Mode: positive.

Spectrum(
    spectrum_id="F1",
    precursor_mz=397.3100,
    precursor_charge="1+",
    peak_list=[(397.3105, 999, "C27H41O2+ precursor"), (255.2105, 637, "C19H27+"), (254.2035, 184, "C19H26+•"), (241.1968, 70), (215.1805, 69, "C16H23+"), (213.1639, 196, "C16H21+"), (201.1643, 96, "C15H21+"), (187.1483, 79, "C14H19+"), (173.1332, 93, "C13H17+"), (161.1334, 65, "C12H17+"), (159.1169, 91, "C12H15+"), (147.1173, 175, "C11H15+"), (145.1014, 179, "C11H13+"), (135.1172, 198, "C10H15+"), (133.1019, 76, "C10H13+"), (121.1013, 88, "C9H13+"), (109.1015, 68, "C8H13+"), (107.0857, 90, "C8H11+"), (105.0699, 87, "C8H9+"), (97.1014, 181, "C7H13+"), (95.0856, 186, "C7H11+"), (81.0702, 89, "C6H9+")]
)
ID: Composition C27H41O2+; not identified further. Likely class: Steroids and steroid derivatives. Eluted at 302 s.

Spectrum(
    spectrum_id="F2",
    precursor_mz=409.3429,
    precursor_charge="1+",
    peak_list=[(409.3442, 495, "C24H45N2O3+ precursor"), (387.1264, 22), (368.9941, 22), (355.2669, 21), (244.2136, 73), (243.2109, 95), (169.0260, 101), (147.1132, 206, "C6H15N2O2+"), (130.0865, 411, "C6H12NO2+"), (129.1024, 655, "C6H13N2O+"), (113.0005, 35), (95.0859, 28), (92.0530, 21), (84.0810, 999, "C5H10N+"), (81.0702, 35), (75.0265, 22), (67.0546, 27)]
)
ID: Likely formula C24H44N2O3 ([M+H]+, ion C24H45N2O3+). Likely class: Carboxylic acids and derivatives. Eluted at 341 s.

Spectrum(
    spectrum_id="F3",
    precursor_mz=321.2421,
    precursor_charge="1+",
    peak_list=[(321.2425, 999, "C20H33O3+ precursor"), (265.1794, 110, "C16H25O3+ (loss of C4H8)"), (179.1435, 478, "C12H19O+"), (151.1122, 117, "C10H15O+"), (123.0806, 255, "C8H11O+"), (91.9933, 48), (86.9845, 47), (69.0701, 68, "C5H9+"), (67.9035, 52)]
)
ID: Composition C20H33O3+; not identified further. Eluted at 378 s.

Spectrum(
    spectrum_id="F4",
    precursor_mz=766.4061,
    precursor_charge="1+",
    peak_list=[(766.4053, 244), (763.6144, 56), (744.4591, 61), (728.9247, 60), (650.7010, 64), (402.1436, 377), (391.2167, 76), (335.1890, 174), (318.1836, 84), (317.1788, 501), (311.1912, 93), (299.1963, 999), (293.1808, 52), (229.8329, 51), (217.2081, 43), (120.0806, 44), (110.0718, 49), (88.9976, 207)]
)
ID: No annotation. Eluted at 423 s.

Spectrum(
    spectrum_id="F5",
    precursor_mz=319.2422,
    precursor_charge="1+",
    peak_list=[(319.2427, 999, "C24H31+ precursor"), (223.1485, 55, "C17H19+ (loss of C7H12)"), (209.1331, 445, "C16H17+"), (195.1181, 52, "C15H15+"), (105.0702, 38, "C8H9+"), (93.0700, 39, "C7H9+"), (81.0705, 32, "C6H9+")]
)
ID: Tentative composition C24H31+. Eluted at 304 s.

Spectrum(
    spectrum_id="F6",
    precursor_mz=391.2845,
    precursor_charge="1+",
    peak_list=[(373.2751, 105, "C24H37O3+ (loss of H2O)"), (356.2679, 113), (355.2639, 999, "C24H35O2+ (loss of 2 H2O)"), (337.2524, 171, "C24H33O+ (loss of 3 H2O)"), (319.2422, 74, "C24H31+ (loss of H8O4)"), (309.2572, 125, "C23H33+ (loss of CH6O4)"), (245.1535, 108, "C16H21O2+"), (213.1643, 166, "C16H21+"), (199.1484, 99, "C15H19+"), (161.1327, 93, "C12H17+"), (159.1174, 184, "C12H15+"), (149.1326, 74, "C11H17+"), (147.1172, 104, "C11H15+"), (145.1014, 144, "C11H13+"), (135.1171, 74, "C10H15+"), (133.1016, 90, "C10H13+"), (121.1014, 66, "C9H13+"), (109.1013, 88, "C8H13+"), (107.0856, 109, "C8H11+"), (105.0699, 87, "C8H9+"), (95.0856, 85, "C7H11+"), (81.0701, 90, "C6H9+")]
)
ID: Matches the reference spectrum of cholic acid. Formula C24H40O5, ion [M+H-H2O]+, structure C12CC(O)C3(C)C(C(C)CCC(=O)O)CCC3C1C(O)CC1CC(O)CCC12C. Alternative with the same formula: 1,3,12-Trihydroxycholan-24-oic acid (CC(CCC(=O)O)C1CCC2C3CCC4CC(O)CC(O)C4(C)C3CC(O)C12C). Compound class: Steroids and steroid derivatives. Eluted at 295 s.

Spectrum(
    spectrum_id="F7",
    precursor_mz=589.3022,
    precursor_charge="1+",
    peak_list=[(466.2339, 101, "C26H32N3O5+"), (344.1730, 81), (343.1655, 116, "C19H23N2O4+"), (302.1579, 40), (301.1547, 604, "C17H21N2O3+"), (181.1057, 46), (180.1022, 999, "C10H14NO2+"), (164.0708, 41, "C9H10NO2+"), (122.0602, 129, "C7H8NO+"), (120.0814, 24), (86.0968, 33), (72.0811, 28)]
)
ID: Likely formula C33H40N4O6 ([M+H]+, ion C33H41N4O6+). Likely class: Tetrapyrroles and derivatives. Eluted at 299 s.
Chance of each structure for C33H40N4O6 [M+H]+: 0.23 C=CC1=C(C)C(Cc2[nH]c(Cc3[nH]c(CC4NC(=O)C(C)=C4C=C)c(C)c3CCC(=O)O)c(CCC(=O)O)c2C)NC1=O | 0.03 CCC1=C(C)C(=O)NC1=Cc1[nH]c(Cc2[nH]c(C=C3NC(=O)C(C)=C3CC)c(C)c2CCC(=O)O)c(CCC(=O)O)c1C | 0.03 C=CC1=C(C)C(Cc2[nH]c(Cc3[nH]c(CC4NC(=O)C(C=C)=C4C)c(C)c3CCC(=O)O)c(CCC(=O)O)c2C)NC1=O (in silico) | 0.71 something else

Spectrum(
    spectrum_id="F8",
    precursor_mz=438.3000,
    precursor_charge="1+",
    peak_list=[(438.2986, 194, "C21H45NO6P+ precursor"), (420.2907, 173), (389.8727, 41), (284.2945, 481, "C18H38NO+"), (269.2259, 39), (267.2881, 58), (266.2845, 999, "C18H36N+"), (259.7344, 38), (206.7802, 36), (169.0262, 158, "C4H10O5P+"), (113.0000, 210, "CH6O4P+"), (97.1015, 52, "C7H13+"), (84.0811, 153, "C5H10N+"), (83.0860, 52, "C6H11+"), (69.0705, 37), (60.0341, 27), (57.0703, 57, "C4H9+")]
)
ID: Composition C21H45NO6P+; not identified further. Eluted at 374 s.

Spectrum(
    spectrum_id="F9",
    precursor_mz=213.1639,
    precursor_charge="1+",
    peak_list=[(213.1642, 999, "C16H21+ precursor"), (185.1327, 36, "C14H17+ (loss of C2H4)"), (171.1171, 154, "C13H15+ (loss of C3H6)"), (159.1172, 18, "C12H15+ (loss of C4H6)"), (157.1016, 175, "C12H13+ (loss of C4H8)"), (145.1015, 78, "C11H13+ (loss of C5H8)"), (143.0858, 74, "C11H11+ (loss of C5H10)"), (133.1014, 53, "C10H13+ (loss of C6H8)"), (131.0855, 48, "C10H11+ (loss of C6H10)"), (129.0700, 13, "C10H9+ (loss of C6H12)"), (119.0854, 112, "C9H11+ (loss of C7H10)"), (109.1015, 37, "C8H13+"), (107.0856, 45, "C8H11+"), (105.0701, 96, "C8H9+"), (95.0855, 75, "C7H11+"), (93.0701, 56, "C7H9+"), (91.0544, 36, "C7H7+"), (88.0760, 17), (83.0858, 31, "C6H11+"), (81.0700, 13, "C6H9+"), (79.0544, 10, "C6H7+"), (69.0704, 11, "C5H9+")]
)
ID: Composition C16H21+; not identified further. Eluted at 296 s.

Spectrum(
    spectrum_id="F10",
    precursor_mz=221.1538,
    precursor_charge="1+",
    peak_list=[(221.1541, 536, "C14H21O2+ precursor"), (203.1435, 374, "C14H19O+ (loss of H2O)"), (185.1327, 261, "C14H17+ (loss of 2 H2O)"), (175.1489, 73, "C13H19+ (loss of CH2O2)"), (165.0913, 158, "C10H13O2+ (loss of C4H8)"), (162.1361, 68), (161.1329, 999, "C12H17+ (loss of C2H4O2)"), (159.1175, 181, "C12H15+ (loss of C2H6O2)"), (147.0813, 49, "C10H11O+ (loss of C4H10O)"), (143.0861, 60, "C11H11+ (loss of C3H10O2)"), (133.1012, 76, "C10H13+ (loss of C4H8O2)"), (127.0753, 54, "C7H11O2+ (loss of C7H10)"), (121.1015, 159, "C9H13+"), (119.0855, 226, "C9H11+"), (107.0857, 442, "C8H11+"), (105.0701, 146, "C8H9+"), (95.0858, 67, "C7H11+"), (93.0702, 249, "C7H9+"), (85.0651, 74, "C5H9O+"), (84.9599, 61), (81.0699, 223, "C6H9+"), (69.0704, 46, "C5H9+")]
)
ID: Composition C14H21O2+; not identified further. Eluted at 304 s.

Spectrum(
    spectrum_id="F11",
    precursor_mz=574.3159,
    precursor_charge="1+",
    peak_list=[(569.4680, 63), (406.8855, 79), (390.3094, 90), (389.3053, 999, "C25H41O3+"), (376.2449, 83), (243.2941, 63), (168.2023, 55), (148.0757, 63, "C9H10NO+"), (143.1342, 66), (142.0133, 59, "C5H4NO4+"), (109.1016, 89, "C8H13+"), (107.0857, 74, "C8H11+"), (106.0500, 82, "C3H8NO3+"), (95.0854, 138, "C7H11+"), (93.0700, 127, "C7H9+"), (86.0967, 100, "C5H12N+"), (81.0702, 308, "C6H9+"), (69.0701, 67, "C5H9+"), (67.0547, 246, "C5H7+")]
)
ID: Composition C28H49NO9P+; not identified further. Likely class: Glycerophospholipids. Eluted at 379 s.

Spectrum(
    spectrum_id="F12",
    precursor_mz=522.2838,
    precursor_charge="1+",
    peak_list=[(486.1200, 24), (447.2443, 35), (338.2773, 86), (337.2740, 999, "C21H37O3+"), (185.0772, 95), (184.0738, 524, "C5H15NO4P+"), (162.1508, 24), (121.1014, 38), (109.1016, 95, "C8H13+"), (107.0855, 31), (104.1072, 145, "C5H14NO+"), (95.0856, 154, "C7H11+"), (93.0699, 39), (88.0397, 35), (86.0965, 129, "C5H12N+"), (83.0857, 41, "C6H11+"), (81.0702, 222, "C6H9+"), (69.0703, 114, "C5H9+"), (67.0547, 97, "C5H7+")]
)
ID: Likely formula C24H44NO9P ([M+H]+, ion C24H45NO9P+). Likely class: Glycerophospholipids. Eluted at 348 s.

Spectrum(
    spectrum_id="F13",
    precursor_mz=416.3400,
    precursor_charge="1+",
    peak_list=[(416.3376, 552, "C23H46NO5+ precursor"), (343.0031, 33), (264.8610, 33), (223.9668, 29), (187.0952, 31), (161.1763, 30), (145.0499, 55, "C6H9O4+"), (144.1025, 36), (119.0857, 328, "C9H11+"), (85.0286, 999, "C4H5O2+"), (60.0813, 66, "C3H10N+")]
)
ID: Composition C23H46NO5+; not identified further. Likely class: Fatty Acyls. Eluted at 347 s.

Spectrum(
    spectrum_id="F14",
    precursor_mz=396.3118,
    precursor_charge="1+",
    peak_list=[(396.3112, 374, "C23H42NO4+ precursor"), (220.9824, 23), (146.9267, 24), (95.0861, 38), (85.0287, 999, "C4H5O2+"), (83.0857, 27), (78.0810, 26), (75.0929, 23), (73.8906, 22), (69.0703, 46, "C5H9+"), (67.0547, 28), (60.0812, 140, "C3H10N+")]
)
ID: Composition C23H42NO4+; not identified further. Likely class: Fatty Acyls. Eluted at 343 s.

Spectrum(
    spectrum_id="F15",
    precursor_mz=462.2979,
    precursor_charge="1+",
    peak_list=[(462.3023, 508, "C23H45NO6P+ precursor"), (444.2887, 378), (388.2639, 139), (337.2532, 128), (319.2411, 52), (309.2975, 55), (308.2949, 977, "C20H38NO+"), (290.2844, 999, "C20H36N+"), (155.0103, 56, "C3H8O5P+"), (147.1175, 51, "C11H15+"), (135.1170, 54, "C10H15+"), (126.0222, 140), (121.1012, 153, "C9H13+"), (107.0860, 119, "C8H11+"), (97.1016, 54, "C7H13+"), (95.0856, 272, "C7H11+"), (93.0700, 119, "C7H9+"), (84.0810, 153, "C5H10N+"), (81.0702, 294, "C6H9+"), (70.0655, 136, "C4H8N+"), (69.0702, 60, "C5H9+"), (67.0547, 184)]
)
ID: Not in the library, but it fragments like LPE O-18:2 offset by -2.0157 = -H2. Ion C23H45NO6P+, neutral C23H44NO6P. The formula is firmer than the structure. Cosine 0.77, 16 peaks. Eluted at 365 s.

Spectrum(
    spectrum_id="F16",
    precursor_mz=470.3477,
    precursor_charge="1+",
    peak_list=[(470.3487, 999, "C26H48NO6+ precursor"), (429.2064, 345), (411.1991, 248), (361.0043, 41), (308.1176, 39), (277.2169, 272, "C18H29O2+"), (184.0736, 45), (149.1328, 47, "C11H17+"), (135.1170, 138, "C10H15+"), (121.1017, 273, "C9H13+"), (114.1088, 41), (107.0856, 68, "C8H11+"), (104.1072, 53, "C5H14NO+"), (95.0856, 50, "C7H11+"), (93.0701, 73, "C7H9+"), (85.0287, 936, "C4H5O2+"), (81.0701, 55, "C6H9+"), (67.0545, 60, "C5H7+"), (60.0813, 274, "C3H10N+")]
)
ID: Level 3: CAR 19:2;O2 | C26H47NO6 | [M+H]+. Only the carbons, unsaturation and extra oxygens of the chain are known. Eluted at 342 s.

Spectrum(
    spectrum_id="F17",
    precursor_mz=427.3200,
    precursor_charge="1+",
    peak_list=[(317.1792, 212), (303.1841, 60), (285.1762, 75), (231.1367, 51), (205.1226, 204, "C13H17O2+"), (191.1065, 355, "C12H15O2+"), (177.0914, 51, "C11H13O2+"), (151.0758, 999, "C9H11O2+"), (135.1172, 101, "C10H15+"), (95.0856, 84, "C7H11+"), (85.0287, 432, "C4H5O2+"), (81.0702, 81, "C6H9+"), (69.0703, 38), (60.0813, 47)]
)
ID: Composition C28H43O3+; not identified further. Likely class: Prenol lipids. Eluted at 411 s.
Chance of each structure for C28H42O3 [M+H]+: 0.23 13'-Hydroxy-gamma-tocotrienol, CC(=CCCC(C)=CCCC(C)=CCCC1(C)CCc2cc(O)c(C)c(C)c2O1)CO | 0.05 CC(C)=CCCC(C)=CCCC(C)=CCCC(C)(O)CCC1=CC(=O)C(C)=C(C)C1=O | 0.04 CC(C)=CCCC(C)=CCCC(C)=CCCC1(C)CCc2c(C)c(OO)cc(C)c2O1 | 0.04 CC(C)=CCCC(C)=CCCC(C)=CCCC1(C)CCc2cc(OO)c(C)c(C)c2O1 | 0.64 something else

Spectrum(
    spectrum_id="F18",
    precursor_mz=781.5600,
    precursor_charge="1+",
    peak_list=[(374.2784, 35), (373.2745, 316, "C24H37O3+"), (356.2672, 101), (355.2639, 999, "C24H35O2+"), (337.2534, 56, "C24H33O+"), (319.2431, 46, "C24H31+"), (247.1693, 33), (245.1539, 54, "C16H21O2+"), (241.1954, 39), (213.1641, 76, "C16H21+"), (199.1484, 40, "C15H19+"), (159.1170, 45, "C12H15+"), (147.1170, 41, "C11H15+"), (145.1013, 50, "C11H13+"), (129.1026, 40), (120.0811, 36), (110.0714, 47), (107.0857, 37), (86.0966, 89), (84.0810, 45), (72.0812, 43), (70.0656, 43)]
)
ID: Composition C48H77O8+; not identified further. Likely class: Steroids and steroid derivatives. Eluted at 293 s.

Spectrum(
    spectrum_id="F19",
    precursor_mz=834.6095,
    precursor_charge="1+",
    peak_list=[(462.2101, 49), (426.3245, 40), (409.1855, 44, "C21H29O8+"), (373.2737, 398, "C24H37O3+"), (356.2666, 57), (355.2630, 647, "C24H35O2+"), (136.0759, 224, "C8H10NO+"), (129.1023, 458), (120.0809, 324, "C8H10N+"), (119.0490, 50, "C8H7O+"), (110.0716, 264), (104.0531, 74), (102.0547, 69, "C4H8NO2+"), (101.0711, 132), (87.1001, 64), (86.0966, 999, "C5H12N+"), (84.0810, 529, "C5H10N+"), (84.0446, 218, "C4H6NO+"), (74.0605, 48, "C3H8NO+"), (72.0812, 496, "C4H10N+"), (70.0655, 631, "C4H8N+"), (56.0501, 127, "C3H6N+")]
)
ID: Composition C48H84NO10+; not identified further. This ion alone may not settle the call. Eluted at 295 s.

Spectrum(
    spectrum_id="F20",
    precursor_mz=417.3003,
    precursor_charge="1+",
    peak_list=[(417.3022, 144, "C26H41O4+ precursor"), (399.2898, 259, "C26H39O3+ (loss of H2O)"), (381.2805, 226, "C26H37O2+ (loss of 2 H2O)"), (371.2576, 219, "C24H35O3+ (loss of C2H6O)"), (353.2479, 650, "C24H33O2+ (loss of C2H8O2)"), (335.2376, 999, "C24H31O+ (loss of C2H10O3)"), (317.2267, 330, "C24H29+"), (253.1584, 227), (235.1481, 183), (227.1426, 255, "C16H19O+"), (225.1642, 141, "C17H21+"), (223.1485, 78, "C17H19+"), (211.1477, 203, "C16H19+"), (209.1330, 239, "C16H17+"), (199.1488, 142, "C15H19+"), (197.1319, 153, "C15H17+"), (183.1166, 149, "C14H15+"), (159.1167, 77, "C12H15+"), (120.0891, 387), (119.0858, 790, "C9H11+"), (109.1013, 143, "C8H13+"), (95.0856, 232, "C7H11+")]
)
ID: Composition C26H41O4+; not identified further. Likely class: Steroids and steroid derivatives. Eluted at 334 s.

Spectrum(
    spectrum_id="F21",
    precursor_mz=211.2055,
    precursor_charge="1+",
    peak_list=[(157.9572, 73), (119.9572, 253), (109.1015, 158, "C8H13+"), (97.1017, 91, "C7H13+"), (95.0857, 790, "C7H11+"), (85.1014, 319, "C6H13+"), (83.0856, 72, "C6H11+"), (81.0702, 505, "C6H9+"), (71.0860, 608, "C5H11+"), (69.0703, 329, "C5H9+"), (69.0669, 67), (67.0545, 304, "C5H7+"), (57.0705, 999, "C4H9+"), (55.0548, 102, "C4H7+")]
)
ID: Composition C14H27O+; not identified further. Likely class: Fatty Acyls. Eluted at 407 s.

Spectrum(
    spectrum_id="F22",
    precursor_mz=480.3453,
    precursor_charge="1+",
    peak_list=[(480.3456, 775, "C24H51NO6P+ precursor"), (340.2918, 60), (339.2903, 543, "C21H39O3+"), (308.2943, 72, "C20H38NO+"), (240.1003, 159, "C8H19NO5P+"), (184.0737, 406, "C5H15NO4P+"), (181.0264, 210, "C5H10O5P+"), (155.0107, 42, "C3H8O5P+"), (135.1171, 34), (126.0218, 36), (125.0000, 298, "C2H6O4P+"), (109.1015, 32), (104.1071, 999, "C5H14NO+"), (97.1012, 42, "C7H13+"), (95.0859, 65, "C7H11+"), (86.0966, 485, "C5H12N+"), (83.0857, 47, "C6H11+"), (81.0702, 52, "C6H9+"), (71.0733, 32), (69.0702, 54, "C5H9+"), (62.0606, 141, "C2H8NO+"), (60.0814, 72, "C3H10N+")]
)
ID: Likely formula C24H50NO6P ([M+H]+, ion C24H51NO6P+). Likely class: Glycerophospholipids. Eluted at 383 s.

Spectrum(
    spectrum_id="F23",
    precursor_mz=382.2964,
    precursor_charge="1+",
    peak_list=[(382.2960, 999, "C22H40NO4+ precursor"), (237.1493, 81, "C14H21O3+"), (129.1030, 84), (109.1017, 141, "C8H13+"), (85.0287, 783, "C4H5O2+"), (81.0701, 117, "C6H9+"), (69.0702, 723, "C5H9+"), (60.0813, 157, "C3H10N+")]
)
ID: Composition C22H40NO4+; not identified further. Eluted at 316 s.

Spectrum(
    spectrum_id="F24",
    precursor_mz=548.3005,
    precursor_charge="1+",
    peak_list=[(505.2354, 59), (363.2892, 999, "C23H39O3+"), (309.8716, 57), (291.8412, 50), (230.9120, 51), (185.0772, 101), (184.0744, 365, "C5H15NO4P+"), (121.1018, 78, "C9H13+"), (109.1013, 98, "C8H13+"), (107.0858, 89, "C8H11+"), (106.0504, 47, "C3H8NO3+"), (95.0858, 281, "C7H11+"), (93.0701, 102, "C7H9+"), (86.0968, 240, "C5H12N+"), (81.0702, 353, "C6H9+"), (69.0704, 94, "C5H9+"), (67.0547, 286, "C5H7+"), (57.0339, 71, "C3H5O+"), (51.0492, 40)]
)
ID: [M+H]+ of LPS 20:3, C26H46NO9P. Eluted at 364 s.

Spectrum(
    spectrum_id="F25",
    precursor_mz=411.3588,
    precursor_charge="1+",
    peak_list=[(411.3623, 523, "C24H47N2O3+ precursor"), (398.8915, 41), (175.1662, 46), (147.1133, 216, "C6H15N2O2+"), (130.0866, 428, "C6H12NO2+"), (129.1025, 641, "C6H13N2O+"), (112.9999, 44), (109.1013, 38, "C8H13+"), (104.1071, 35), (84.0810, 999, "C5H10N+"), (81.0696, 40, "C6H9+"), (59.0314, 33), (57.0640, 30)]
)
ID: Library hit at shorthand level: FA 18:1 amide of lysine | C24H46N2O3 | [M+H]+. The chain is known only by its carbons and double bonds. (N-acyl amide). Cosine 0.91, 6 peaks. Eluted at 362 s.

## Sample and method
Source: Mus musculus
Instrument: Q Exactive
This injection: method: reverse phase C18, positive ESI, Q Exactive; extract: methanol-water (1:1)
Study: ABX 3D Mouse Plates 1-16
